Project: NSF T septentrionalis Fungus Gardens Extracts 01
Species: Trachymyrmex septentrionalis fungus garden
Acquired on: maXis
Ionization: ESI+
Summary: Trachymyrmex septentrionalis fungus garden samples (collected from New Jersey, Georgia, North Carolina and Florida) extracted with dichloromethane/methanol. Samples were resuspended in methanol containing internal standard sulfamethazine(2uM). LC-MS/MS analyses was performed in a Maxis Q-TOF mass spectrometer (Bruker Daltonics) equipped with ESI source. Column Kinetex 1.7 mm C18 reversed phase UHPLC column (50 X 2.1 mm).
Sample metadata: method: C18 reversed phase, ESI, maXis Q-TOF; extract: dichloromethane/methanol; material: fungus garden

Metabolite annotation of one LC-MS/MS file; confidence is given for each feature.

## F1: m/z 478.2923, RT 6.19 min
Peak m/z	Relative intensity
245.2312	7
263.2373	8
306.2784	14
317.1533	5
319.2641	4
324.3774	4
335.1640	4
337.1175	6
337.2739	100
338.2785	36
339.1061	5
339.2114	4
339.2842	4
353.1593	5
Level 3: LPE 18:2 | C23H44NO7P | [M+H]+.
Peak formulas, by exact mass: 263.2373 = C18H31O+; 306.2784 = C20H36NO+; 319.2641 = C21H35O2+; 337.2739 = C21H37O3+

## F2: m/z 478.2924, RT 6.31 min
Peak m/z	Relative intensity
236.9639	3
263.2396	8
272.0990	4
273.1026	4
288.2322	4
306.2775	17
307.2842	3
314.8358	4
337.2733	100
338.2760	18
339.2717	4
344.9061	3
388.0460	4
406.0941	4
Level 3: LPE 18:2 | C23H44NO7P | [M+H]+. Double-bond position and branching are not determined.
Peak formulas, by exact mass: 306.2775 = C20H36NO+; 337.2733 = C21H37O3+

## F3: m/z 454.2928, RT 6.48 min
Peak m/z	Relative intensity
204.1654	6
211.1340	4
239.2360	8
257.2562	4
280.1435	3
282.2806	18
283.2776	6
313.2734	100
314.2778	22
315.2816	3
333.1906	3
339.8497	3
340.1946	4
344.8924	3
Fragments are those of a lysophosphatidylethanolamine. Mass fits LPE 16:0, C21H44NO7P, as [M+H]+.
Peak formulas, by exact mass: 239.2360 = C16H31O+; 313.2734 = C19H37O3+

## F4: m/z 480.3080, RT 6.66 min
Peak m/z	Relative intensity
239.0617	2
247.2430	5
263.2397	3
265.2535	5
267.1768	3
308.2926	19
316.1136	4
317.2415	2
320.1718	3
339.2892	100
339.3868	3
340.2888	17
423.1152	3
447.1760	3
lysophosphatidylethanolamine; LPE 18:1; C23H46NO7P; [M+H]+.
Peak formulas, by exact mass: 247.2430 = C18H31+; 265.2535 = C18H33O+; 339.2892 = C21H39O3+

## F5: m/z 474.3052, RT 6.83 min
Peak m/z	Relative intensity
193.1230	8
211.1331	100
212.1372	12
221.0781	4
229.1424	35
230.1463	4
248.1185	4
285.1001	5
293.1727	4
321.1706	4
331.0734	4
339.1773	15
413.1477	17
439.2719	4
Ion C24H44NO8+, likely [M+NH4]+ of C24H40O8; structure open. Confidence 0.98.
Peak formulas, by exact mass: 193.1230 = C12H17O2+; 211.1331 = C12H19O3+; 229.1424 = C12H21O4+

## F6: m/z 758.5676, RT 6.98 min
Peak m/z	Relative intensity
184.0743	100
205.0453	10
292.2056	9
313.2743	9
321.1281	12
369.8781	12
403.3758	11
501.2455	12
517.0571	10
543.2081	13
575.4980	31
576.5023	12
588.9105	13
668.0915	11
Level 3: PC 34:2 | C42H80NO8P | [M+H]+.
Peak formulas, by exact mass: 292.2056 = C21H26N+; 313.2743 = C19H37O3+; 403.3758 = C24H51O4+

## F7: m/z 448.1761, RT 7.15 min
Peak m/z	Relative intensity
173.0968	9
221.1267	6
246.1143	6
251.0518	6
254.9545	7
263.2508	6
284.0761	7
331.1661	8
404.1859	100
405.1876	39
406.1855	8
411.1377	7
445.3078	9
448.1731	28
No confident match or formula.

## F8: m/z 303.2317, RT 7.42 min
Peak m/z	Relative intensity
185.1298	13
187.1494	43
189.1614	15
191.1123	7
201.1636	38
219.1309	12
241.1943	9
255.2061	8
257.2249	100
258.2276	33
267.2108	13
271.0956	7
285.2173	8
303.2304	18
Composition C20H31O2+; not identified further. Confidence 1.00.
Peak formulas, by exact mass: 201.1636 = C15H21+; 241.1943 = C18H25+; 257.2249 = C19H29+; 267.2108 = C20H27+; 303.2304 = C20H31O2+ (precursor)
Candidates for C20H30O2 [M+H]+, with the chance of each: C=CC1(C)CCC=C2C1CCC1C(C)(C(=O)O)CCCC21C (18%); (5xi,9xi,13alpha)-Pimara-7,15-dien-18-oic acid, C=CC1(C)CCC2C(=CCC3C(C)(C(=O)O)CCCC23C)C1 (4%); other (78%)

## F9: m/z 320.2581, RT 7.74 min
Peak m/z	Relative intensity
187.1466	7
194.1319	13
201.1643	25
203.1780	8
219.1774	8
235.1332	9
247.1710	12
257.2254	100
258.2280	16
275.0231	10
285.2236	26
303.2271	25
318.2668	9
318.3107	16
Composition C20H34NO2+; not identified further. Confidence 0.99.
Peak formulas, by exact mass: 201.1643 = C15H21+; 257.2254 = C19H29+

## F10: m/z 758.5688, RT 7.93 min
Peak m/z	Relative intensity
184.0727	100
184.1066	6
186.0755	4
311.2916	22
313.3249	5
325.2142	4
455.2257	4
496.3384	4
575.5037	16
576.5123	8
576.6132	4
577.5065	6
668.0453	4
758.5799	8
PC 34:2, C42H80NO8P, [M+H]+; phosphatidylcholine by its class-specific fragments.
Peak formulas, by exact mass: 184.0727 = C5H15NO4P+; 325.2142 = C15H34O5P+; 496.3384 = C24H51NO7P+; 575.5037 = C37H67O4+

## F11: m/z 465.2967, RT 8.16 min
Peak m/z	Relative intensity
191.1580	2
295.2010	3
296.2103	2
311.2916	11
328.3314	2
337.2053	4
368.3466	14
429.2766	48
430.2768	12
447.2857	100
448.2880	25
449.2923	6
Composition C28H42NaO4+; not identified further. Another ion of the same compound would help confirm this. Confidence 0.94.
Peak formulas, by exact mass: 447.2857 = C28H40NaO3+

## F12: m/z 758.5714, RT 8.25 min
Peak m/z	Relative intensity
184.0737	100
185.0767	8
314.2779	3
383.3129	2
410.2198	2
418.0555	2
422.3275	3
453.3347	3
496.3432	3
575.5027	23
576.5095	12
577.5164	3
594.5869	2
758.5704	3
PC 34:2, C42H80NO8P, [M+H]+; phosphatidylcholine by its class-specific fragments. Sum composition; the individual chains are not resolved.
Peak formulas, by exact mass: 184.0737 = C5H15NO4P+; 575.5027 = C37H67O4+; 576.5095 = C33H71NO4P+; 758.5704 = C42H81NO8P+ (precursor)

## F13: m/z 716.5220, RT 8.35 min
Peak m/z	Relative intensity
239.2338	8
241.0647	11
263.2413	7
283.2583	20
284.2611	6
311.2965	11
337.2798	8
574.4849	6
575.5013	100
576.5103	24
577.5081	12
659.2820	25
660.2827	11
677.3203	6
phosphatidylethanolamine; PE 34:2; C39H74NO8P; [M+H]+.
Peak formulas, by exact mass: 574.4849 = C36H64NO4+; 575.5013 = C37H67O4+; 576.5103 = C33H71NO4P+

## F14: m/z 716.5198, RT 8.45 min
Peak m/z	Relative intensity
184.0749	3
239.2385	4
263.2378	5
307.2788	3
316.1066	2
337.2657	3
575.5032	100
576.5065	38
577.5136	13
Lipid: PE 34:2 (C39H74NO8P, [M+H]+). Only the total of carbons and double bonds is known.
Peak formulas, by exact mass: 263.2378 = C18H31O+; 575.5032 = C37H67O4+

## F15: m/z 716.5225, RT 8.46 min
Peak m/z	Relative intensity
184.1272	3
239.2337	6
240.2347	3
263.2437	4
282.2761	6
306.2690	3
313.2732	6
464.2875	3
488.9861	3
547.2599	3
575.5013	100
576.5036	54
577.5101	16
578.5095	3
[M+H]+ of PE 34:2, C39H74NO8P (rule-based lipid annotation).
Peak formulas, by exact mass: 313.2732 = C19H37O3+; 575.5013 = C37H67O4+

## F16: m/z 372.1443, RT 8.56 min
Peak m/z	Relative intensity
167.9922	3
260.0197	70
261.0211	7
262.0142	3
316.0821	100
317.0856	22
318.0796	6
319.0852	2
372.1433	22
Ion C21H26NOS2+, likely [M+H]+ of C21H25NOS2; structure open. Confidence 0.93.
Peak formulas, by exact mass: 260.0197 = C13H10NOS2+; 316.0821 = C17H18NOS2+; 372.1433 = C21H26NOS2+ (precursor)
Candidates for C21H25NOS2 [M+H]+, with the chance of each: CC(C)(C)c1cc(Sc2nc3ccccc3s2)cc(C(C)(C)C)c1O (in silico) (19%); CC(C)(C)c1cc(Sc2nc3ccccc3s2)c(O)c(C(C)(C)C)c1 (in silico) (4%); other (77%)

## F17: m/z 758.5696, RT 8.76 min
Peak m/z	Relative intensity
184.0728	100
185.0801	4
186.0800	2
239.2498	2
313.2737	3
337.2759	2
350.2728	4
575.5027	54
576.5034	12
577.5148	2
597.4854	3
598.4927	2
Level 3: PC 34:2 | C42H80NO8P | [M+H]+.
Peak formulas, by exact mass: 184.0728 = C5H15NO4P+; 185.0801 = C9H13O4+; 575.5027 = C37H67O4+

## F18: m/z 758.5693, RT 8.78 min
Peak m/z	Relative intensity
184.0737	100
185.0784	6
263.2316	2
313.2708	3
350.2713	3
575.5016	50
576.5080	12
[M+H]+ of PC 34:2, C42H80NO8P (rule-based lipid annotation). Only the total of carbons and double bonds is known.
Peak formulas, by exact mass: 184.0737 = C5H15NO4P+; 575.5016 = C37H67O4+

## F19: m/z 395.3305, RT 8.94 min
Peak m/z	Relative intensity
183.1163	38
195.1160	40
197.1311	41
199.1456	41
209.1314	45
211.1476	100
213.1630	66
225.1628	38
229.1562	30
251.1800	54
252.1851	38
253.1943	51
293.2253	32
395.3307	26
Composition C28H43O+; not identified further. Confidence 1.00.
Peak formulas, by exact mass: 183.1163 = C14H15+; 195.1160 = C15H15+; 209.1314 = C16H17+; 211.1476 = C16H19+; 213.1630 = C16H21+; 225.1628 = C17H21+; 251.1800 = C19H23+; 253.1943 = C19H25+; 293.2253 = C22H29+; 395.3307 = C28H43O+ (precursor)

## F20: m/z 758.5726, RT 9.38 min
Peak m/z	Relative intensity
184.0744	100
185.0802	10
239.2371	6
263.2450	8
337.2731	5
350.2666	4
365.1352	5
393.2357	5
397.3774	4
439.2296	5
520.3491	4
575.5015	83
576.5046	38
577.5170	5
Level 3: PC 34:2 | C42H80NO8P | [M+H]+.
Peak formulas, by exact mass: 239.2371 = C16H31O+; 337.2731 = C21H37O3+; 365.1352 = C15H26O8P+; 575.5015 = C37H67O4+; 577.5170 = C37H69O4+

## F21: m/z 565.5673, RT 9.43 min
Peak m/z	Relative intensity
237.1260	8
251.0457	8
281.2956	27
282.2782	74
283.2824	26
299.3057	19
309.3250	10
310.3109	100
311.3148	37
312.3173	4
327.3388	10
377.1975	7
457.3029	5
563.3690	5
Ion C36H73N2O2+, likely [M+H]+ of C36H72N2O2; structure open. Confidence 0.91.
Peak formulas, by exact mass: 281.2956 = C18H37N2+; 282.2782 = C18H36NO+; 299.3057 = C18H39N2O+; 309.3250 = C20H41N2+; 310.3109 = C20H40NO+
Candidates for C36H72N2O2 [M+H]+, with the chance of each: N-[2-(hexadecanoylamino)ethyl]octadecanamide, CCCCCCCCCCCCCCCCCC(=O)NCCNC(=O)CCCCCCCCCCCCCCC (60%); other (40%)

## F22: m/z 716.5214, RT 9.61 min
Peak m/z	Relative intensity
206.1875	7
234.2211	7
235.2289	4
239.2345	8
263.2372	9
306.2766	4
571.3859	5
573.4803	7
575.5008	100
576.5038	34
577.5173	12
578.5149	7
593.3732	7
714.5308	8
Level 3: PE 34:2 | C39H74NO8P | [M+H]+. Only the total of carbons and double bonds is known.
Peak formulas, by exact mass: 234.2211 = C16H28N+; 263.2372 = C18H31O+; 575.5008 = C37H67O4+; 577.5173 = C37H69O4+; 578.5149 = C36H68NO4+

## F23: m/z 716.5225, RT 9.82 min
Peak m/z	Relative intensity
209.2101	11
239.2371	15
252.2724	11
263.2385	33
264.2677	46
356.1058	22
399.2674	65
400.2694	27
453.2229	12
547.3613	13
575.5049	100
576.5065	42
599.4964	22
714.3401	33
Level 3: PE 34:2 | C39H74NO8P | [M+H]+.
Peak formulas, by exact mass: 239.2371 = C16H31O+; 264.2677 = C18H34N+; 399.2674 = C22H40O4P+; 575.5049 = C37H67O4+

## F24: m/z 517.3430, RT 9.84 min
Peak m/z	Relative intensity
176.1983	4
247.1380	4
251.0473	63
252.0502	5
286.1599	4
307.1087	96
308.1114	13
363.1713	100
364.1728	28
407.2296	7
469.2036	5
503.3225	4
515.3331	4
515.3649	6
Ion C31H50O4P+, likely [M+H]+ of C31H49O4P; structure open. Confidence 0.92.
Peak formulas, by exact mass: 251.0473 = C12H12O4P+; 307.1087 = C16H20O4P+; 363.1713 = C20H28O4P+
Candidates for C31H49O4P [M+H]+, with the chance of each: CC(C)OP(=O)(Oc1ccc(C(C)(C)C)cc1C(C)(C)C)Oc1ccc(C(C)(C)C)cc1C(C)(C)C (in silico) (14%); CCCOP(=O)(Oc1ccc(C(C)(C)C)cc1C(C)(C)C)Oc1ccc(C(C)(C)C)cc1C(C)(C)C (in silico) (6%); other (80%)

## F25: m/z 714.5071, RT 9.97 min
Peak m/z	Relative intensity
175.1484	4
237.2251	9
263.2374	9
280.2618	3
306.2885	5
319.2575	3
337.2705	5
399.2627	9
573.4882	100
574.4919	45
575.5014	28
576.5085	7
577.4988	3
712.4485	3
PE 34:3, C39H72NO8P, [M+H]+; phosphatidylethanolamine by its class-specific fragments.
Peak formulas, by exact mass: 263.2374 = C18H31O+; 573.4882 = C37H65O4+; 575.5014 = C37H67O4+

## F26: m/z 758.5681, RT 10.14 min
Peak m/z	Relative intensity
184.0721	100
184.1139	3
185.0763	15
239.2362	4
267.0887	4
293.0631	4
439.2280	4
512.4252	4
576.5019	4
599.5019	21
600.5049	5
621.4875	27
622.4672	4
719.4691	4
Fragments are those of a phosphatidylcholine. Mass fits PC 34:2, C42H80NO8P, as [M+H]+. Sum composition; the individual chains are not resolved.
Peak formulas, by exact mass: 184.0721 = C9H12O4+•; 599.5019 = C39H67O4+

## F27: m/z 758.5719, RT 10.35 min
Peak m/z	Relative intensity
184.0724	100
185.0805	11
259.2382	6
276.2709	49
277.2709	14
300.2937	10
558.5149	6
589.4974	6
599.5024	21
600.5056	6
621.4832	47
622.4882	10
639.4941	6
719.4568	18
Fragments are those of a phosphatidylcholine. Mass fits PC 34:2, C42H80NO8P, as [M+H]+. Only the total of carbons and double bonds is known.
Peak formulas, by exact mass: 184.0724 = C5H15NO4P+; 185.0805 = C9H13O4+; 599.5024 = C39H67O4+; 621.4832 = C34H70O7P+; 639.4941 = C34H72O8P+

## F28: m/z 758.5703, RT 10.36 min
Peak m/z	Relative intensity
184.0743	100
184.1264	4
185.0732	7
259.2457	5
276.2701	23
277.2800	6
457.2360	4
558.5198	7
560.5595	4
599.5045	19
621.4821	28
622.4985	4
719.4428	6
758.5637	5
PC 34:2, C42H80NO8P, [M+H]+; phosphatidylcholine by its class-specific fragments.
Peak formulas, by exact mass: 599.5045 = C39H67O4+; 621.4821 = C34H70O7P+; 758.5637 = C42H81NO8P+ (precursor)

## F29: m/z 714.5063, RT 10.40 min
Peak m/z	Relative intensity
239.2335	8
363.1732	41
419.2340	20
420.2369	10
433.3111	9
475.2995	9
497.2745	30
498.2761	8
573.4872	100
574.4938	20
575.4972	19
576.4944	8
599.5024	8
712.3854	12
Level 3: PE 34:3 | C39H72NO8P | [M+H]+. Only the total of carbons and double bonds is known.
Peak formulas, by exact mass: 573.4872 = C37H65O4+; 574.4938 = C33H69NO4P+

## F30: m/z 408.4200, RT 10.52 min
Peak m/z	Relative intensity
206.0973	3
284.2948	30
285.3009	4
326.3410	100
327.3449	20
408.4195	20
Ion C27H54NO+, likely [M+H]+ of C27H53NO; structure open. Confidence 0.96.
Peak formulas, by exact mass: 284.2948 = C18H38NO+; 326.3410 = C21H44NO+; 408.4195 = C27H54NO+ (precursor)
